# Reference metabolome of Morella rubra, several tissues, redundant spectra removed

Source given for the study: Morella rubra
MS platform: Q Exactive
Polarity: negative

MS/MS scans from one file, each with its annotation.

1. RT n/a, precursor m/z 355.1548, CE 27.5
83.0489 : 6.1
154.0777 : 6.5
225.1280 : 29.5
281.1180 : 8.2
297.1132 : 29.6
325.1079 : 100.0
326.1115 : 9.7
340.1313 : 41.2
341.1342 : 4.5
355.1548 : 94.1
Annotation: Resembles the [M-H]- spectrum of Myricanol (COc1c2cc(c(O)c1OC)CCCCC(O)CCc1ccc(O)c-2c1, m/z 357.1707); the precursor differs by -H2. So [M-H]- of C21H24O5. Reads as two fewer hydrogens (one more ring or double bond). Treat the relationship as a lead only.

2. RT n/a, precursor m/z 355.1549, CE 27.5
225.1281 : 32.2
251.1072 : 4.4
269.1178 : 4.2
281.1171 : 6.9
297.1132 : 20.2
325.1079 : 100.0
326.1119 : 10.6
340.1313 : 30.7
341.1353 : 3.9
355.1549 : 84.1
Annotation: Composition C21H23O5-; not identified further. Class: Diarylheptanoids.

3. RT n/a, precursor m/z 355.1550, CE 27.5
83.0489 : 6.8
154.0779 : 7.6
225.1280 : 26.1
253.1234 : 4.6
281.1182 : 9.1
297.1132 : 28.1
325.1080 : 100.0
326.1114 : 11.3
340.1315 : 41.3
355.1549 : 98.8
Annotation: Main product ions: 325.1080 C19H17O5-, 297.1132 C18H17O4-, 281.1182 C18H17O3-, 225.1280 C16H17O-. Ion C21H23O5-, likely [M-H]- of C21H24O5; structure open.

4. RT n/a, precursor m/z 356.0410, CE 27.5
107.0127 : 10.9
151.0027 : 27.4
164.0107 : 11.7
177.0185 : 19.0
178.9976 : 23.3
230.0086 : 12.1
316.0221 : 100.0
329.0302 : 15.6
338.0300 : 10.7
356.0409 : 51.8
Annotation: Main product ions: 329.0302 C16H9O8-, 177.0185 C9H5O4-. Ion C17H10NO8-, likely [M-H]- of C17H11NO8; structure open.

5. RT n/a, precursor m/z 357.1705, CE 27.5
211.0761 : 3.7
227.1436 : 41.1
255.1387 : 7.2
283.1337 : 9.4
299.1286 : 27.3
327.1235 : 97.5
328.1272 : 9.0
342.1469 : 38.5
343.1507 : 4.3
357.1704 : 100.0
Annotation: Ion C21H25O5-, likely [M-H]- of C21H26O5; structure open. Class: Diarylheptanoids.
Ranked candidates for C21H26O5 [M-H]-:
Myricanol, COc1c2cc(c(O)c1OC)CCCCC(O)CCc1ccc(O)c-2c1 0.14
COc1c2cc(c(O)c1OC)-c1cc(ccc1O)CCC(O)CCCC2 0.04
something else 0.82

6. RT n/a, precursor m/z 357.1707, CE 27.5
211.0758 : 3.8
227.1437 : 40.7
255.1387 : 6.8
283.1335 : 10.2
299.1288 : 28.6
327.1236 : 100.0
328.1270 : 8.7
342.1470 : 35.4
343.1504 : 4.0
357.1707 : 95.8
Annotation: Fragments: 327.1236 C19H19O5-, 299.1288 C18H19O4-, 283.1335 C18H19O3-, 227.1437 C16H19O-. Composition C21H25O5-; not identified further. Class: Diarylheptanoids.

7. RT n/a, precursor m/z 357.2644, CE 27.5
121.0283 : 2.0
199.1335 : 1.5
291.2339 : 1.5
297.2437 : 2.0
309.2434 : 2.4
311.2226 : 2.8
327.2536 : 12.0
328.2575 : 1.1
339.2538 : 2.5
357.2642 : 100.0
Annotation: Fragments: 339.2538 C20H35O4-, 327.2536 C19H35O4-, 311.2226 C18H31O4-, 309.2434 C19H33O3-. Composition C20H37O5-; not identified further. Class: Fatty Acyls.

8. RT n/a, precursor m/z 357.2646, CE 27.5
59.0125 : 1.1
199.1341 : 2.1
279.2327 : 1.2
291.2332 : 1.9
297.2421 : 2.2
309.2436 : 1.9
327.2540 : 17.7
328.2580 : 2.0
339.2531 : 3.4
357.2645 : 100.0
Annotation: Fragment formulas: 327.2540 C19H35O4-, 309.2436 C19H33O3-, 291.2332 C19H31O2-, 199.1341 C11H19O3-. Composition C20H37O5-; not identified further. Class: Fatty Acyls.
